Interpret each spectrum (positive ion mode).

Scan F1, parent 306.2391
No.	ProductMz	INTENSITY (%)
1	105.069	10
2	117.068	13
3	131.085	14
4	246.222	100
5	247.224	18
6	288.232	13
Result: Composition C19H32NO2+; not identified further. Confidence 0.98. Retention 9.8 min.
Peak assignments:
m/z 105.069 C8H9+
m/z 117.068 C9H9+ (loss of C10H23NO2)
m/z 131.085 C10H11+ (loss of C9H21NO2)
m/z 246.222 C17H28N+ (loss of C2H4O2)
m/z 288.232 C19H30NO+ (loss of H2O)

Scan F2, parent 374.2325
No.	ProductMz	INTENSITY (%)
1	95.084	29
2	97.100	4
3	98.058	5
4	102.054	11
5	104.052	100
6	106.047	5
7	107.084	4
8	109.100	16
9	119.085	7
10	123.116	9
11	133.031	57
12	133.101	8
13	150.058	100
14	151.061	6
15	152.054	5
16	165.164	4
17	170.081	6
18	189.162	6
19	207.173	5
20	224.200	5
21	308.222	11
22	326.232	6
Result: Level 3: related to the [M+H]+ ion of 3-hydroxylauroyl methionine, CCCCCCCCCC(O)CC(=O)NC(CCSC)C(=O)O, with +C2H2 (+26.0157 Da). That gives C19H35NO4S ([M+H]+). Suggests C2H2 more (two carbons and a double bond). The scaffold is a hypothesis. Retention 10.0 min.
Peak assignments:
m/z 95.084 C7H11+
m/z 97.100 C7H13+
m/z 98.058 C5H8NO+
m/z 102.054 C4H8NO2+
m/z 104.052 C4H10NS+
m/z 107.084 C8H11+
m/z 109.100 C8H13+
m/z 119.085 C9H11+
m/z 123.116 C9H15+
m/z 133.031 C5H9O2S+
m/z 133.101 C10H13+
m/z 150.058 C5H12NO2S+
m/z 170.081 C8H12NO3+
m/z 189.162 C14H21+ (loss of C5H15NO4S)
m/z 207.173 C14H23O+ (loss of C5H13NO3S)
m/z 224.200 C14H26NO+ (loss of C5H10O3S)
m/z 326.232 C18H32NO4+ (loss of CH4S)

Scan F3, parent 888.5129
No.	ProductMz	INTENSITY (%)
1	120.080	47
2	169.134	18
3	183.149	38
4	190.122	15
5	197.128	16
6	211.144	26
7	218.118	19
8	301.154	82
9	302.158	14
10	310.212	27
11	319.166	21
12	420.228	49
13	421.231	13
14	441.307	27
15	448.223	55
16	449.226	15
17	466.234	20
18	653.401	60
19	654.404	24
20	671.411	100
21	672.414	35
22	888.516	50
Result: Level 3: related to the [M+H]+ ion of xentrivalpeptide A, CC(C)C(NC(=O)Cc1ccccc1)C(=O)NC1C(=O)NC(Cc2ccccc2)C(=O)N2CCCC2C(=O)NC(C(C)C)C(=O)NC(C(C)C)C(=O)NC(C(C)C)C(=O)OC1C, with +C2H4 (+28.0313 Da). Formula C48H69N7O9, [M+H]+. The formula is firmer than the structure. Retention 10.2 min.
Peak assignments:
m/z 120.080 C8H10N+
m/z 169.134 C9H17N2O+
m/z 190.122 C12H16NO+
m/z 197.128 C10H17N2O2+
m/z 218.118 C13H16NO2+
m/z 888.516 C48H70N7O9+ (precursor)

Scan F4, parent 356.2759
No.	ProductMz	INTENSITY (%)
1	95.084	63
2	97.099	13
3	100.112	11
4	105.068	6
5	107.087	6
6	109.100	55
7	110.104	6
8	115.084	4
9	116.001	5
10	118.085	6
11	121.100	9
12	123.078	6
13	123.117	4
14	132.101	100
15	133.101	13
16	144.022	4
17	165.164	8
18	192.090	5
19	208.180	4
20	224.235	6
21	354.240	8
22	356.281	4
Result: Ion C20H38NO4+, likely [M+H]+ of C20H37NO4; structure open. Class: Carboxylic acids and derivatives. Confidence 0.91. Retention 10.3 min.
Peak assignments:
m/z 95.084 C7H11+
m/z 97.099 C7H13+
m/z 100.112 C6H14N+
m/z 105.068 C8H9+
m/z 107.087 C8H11+
m/z 109.100 C8H13+
m/z 118.085 C5H12NO2+
m/z 121.100 C9H13+
m/z 123.078 C8H11O+
m/z 123.117 C9H15+
m/z 132.101 C6H14NO2+
m/z 133.101 C10H13+
m/z 165.164 C12H21+ (loss of C8H17NO4)
m/z 224.235 C15H30N+ (loss of C5H8O4)
m/z 356.281 C20H38NO4+ (precursor)

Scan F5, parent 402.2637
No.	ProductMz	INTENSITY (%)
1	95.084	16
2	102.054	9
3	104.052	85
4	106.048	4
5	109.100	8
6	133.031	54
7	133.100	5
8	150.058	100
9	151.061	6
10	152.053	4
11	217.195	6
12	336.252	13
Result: Level 3: related to the [M+H]+ ion of 3-hydroxytetradecanoyl methionine, CCCCCCCCCCCC(O)CC(=O)NC(CCSC)C(=O)O, with +C2H2 (+26.0157 Da). So [M+H]+ of C21H39NO4S. Probably C2H2 more (two carbons and a double bond); the site is not known. Treat the relationship as a lead only. Retention 10.8 min.
Peak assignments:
m/z 95.084 C7H11+
m/z 102.054 C4H8NO2+
m/z 104.052 C4H10NS+
m/z 109.100 C8H13+
m/z 133.031 C5H9O2S+
m/z 133.100 C10H13+
m/z 150.058 C5H12NO2S+

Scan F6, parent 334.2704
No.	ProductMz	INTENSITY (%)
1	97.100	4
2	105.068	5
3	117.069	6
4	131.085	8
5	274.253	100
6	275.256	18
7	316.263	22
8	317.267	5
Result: Ion C21H36NO2+, likely [M+H]+ of C21H35NO2; structure open. Class: Benzene and substituted derivatives. Confidence 0.98. Retention 10.9 min.
Peak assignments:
m/z 97.100 C7H13+
m/z 105.068 C8H9+
m/z 117.069 C9H9+
m/z 131.085 C10H11+
m/z 274.253 C19H32N+ (loss of C2H4O2)
m/z 316.263 C21H34NO+ (loss of H2O)

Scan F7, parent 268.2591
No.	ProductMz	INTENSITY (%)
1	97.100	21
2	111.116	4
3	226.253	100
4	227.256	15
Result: Composition C17H34NO+; not identified further. Confidence 0.98. Retention 11.2 min.
Peak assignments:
m/z 97.100 C7H13+ (loss of C10H21NO)
m/z 111.116 C8H15+ (loss of C9H19NO)
m/z 226.253 C15H32N+ (loss of C2H2O)
Chance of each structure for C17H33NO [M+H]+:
CCCCC=CCCCCCCCCCNC(C)=O (in silico): 0.10
other: 0.90

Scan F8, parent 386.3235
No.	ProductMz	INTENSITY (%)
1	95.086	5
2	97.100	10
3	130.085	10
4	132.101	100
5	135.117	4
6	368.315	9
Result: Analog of 3-hydroxyhexadecanoyl glycine (CCCCCCCCCCCCCC(O)CC(=O)NCC(=O)O); mass difference +56.0626, +C4H8. That gives C22H43NO4 ([M+H]+). Suggests C4H8 more (longer chain). Treat the relationship as a lead only. Retention 12.1 min.
Peak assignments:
m/z 95.086 C7H11+
m/z 97.100 C7H13+
m/z 132.101 C6H14NO2+
m/z 135.117 C10H15+
m/z 368.315 C22H42NO3+ (loss of H2O)

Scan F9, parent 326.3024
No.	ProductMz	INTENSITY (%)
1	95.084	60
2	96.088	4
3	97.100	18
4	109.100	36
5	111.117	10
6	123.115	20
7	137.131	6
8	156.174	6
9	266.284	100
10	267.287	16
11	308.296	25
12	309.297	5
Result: Ion formula probably C20H40NO2+. Confidence 0.79. Retention 12.2 min.
Peak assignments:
m/z 95.084 C7H11+
m/z 97.100 C7H13+
m/z 109.100 C8H13+
m/z 111.117 C8H15+
m/z 123.115 C9H15+
m/z 137.131 C10H17+ (loss of C10H23NO2)
m/z 156.174 C10H22N+ (loss of C10H18O2)
m/z 266.284 C18H36N+ (loss of C2H4O2)
m/z 308.296 C20H38NO+ (loss of H2O)

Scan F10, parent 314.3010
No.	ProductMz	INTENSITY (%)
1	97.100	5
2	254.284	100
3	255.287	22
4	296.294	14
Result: Ion C19H40NO2+, likely [M+H]+ of C19H39NO2; structure open. Class: Carboxylic acids and derivatives. Confidence 0.99. Retention 12.5 min.
Peak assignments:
m/z 97.100 C7H13+
m/z 254.284 C17H36N+ (loss of C2H4O2)
m/z 296.294 C19H38NO+ (loss of H2O)
Chance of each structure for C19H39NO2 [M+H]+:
CCCCCCCCCCCCCCC(O)C(C)NC(C)=O (in silico): 0.10
other: 0.90

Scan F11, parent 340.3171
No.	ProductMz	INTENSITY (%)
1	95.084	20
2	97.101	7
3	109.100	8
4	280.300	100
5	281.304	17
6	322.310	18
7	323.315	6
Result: Ion C21H42NO2+, likely [M+H]+ of C21H41NO2; structure open. Confidence 0.97. Retention 12.6 min.
Peak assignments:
m/z 95.084 C7H11+
m/z 97.101 C7H13+
m/z 109.100 C8H13+
m/z 280.300 C19H38N+ (loss of C2H4O2)
m/z 322.310 C21H40NO+ (loss of H2O)

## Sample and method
Species: Photorhabdus or Xenorhabdus
Acquired on: impact
Preparation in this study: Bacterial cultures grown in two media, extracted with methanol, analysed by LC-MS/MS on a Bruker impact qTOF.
Sample: method: Bruker impact qTOF LC-MS/MS; extract: methanol; material: bacterial culture extract
Data set: PhotoXeno Thai screen
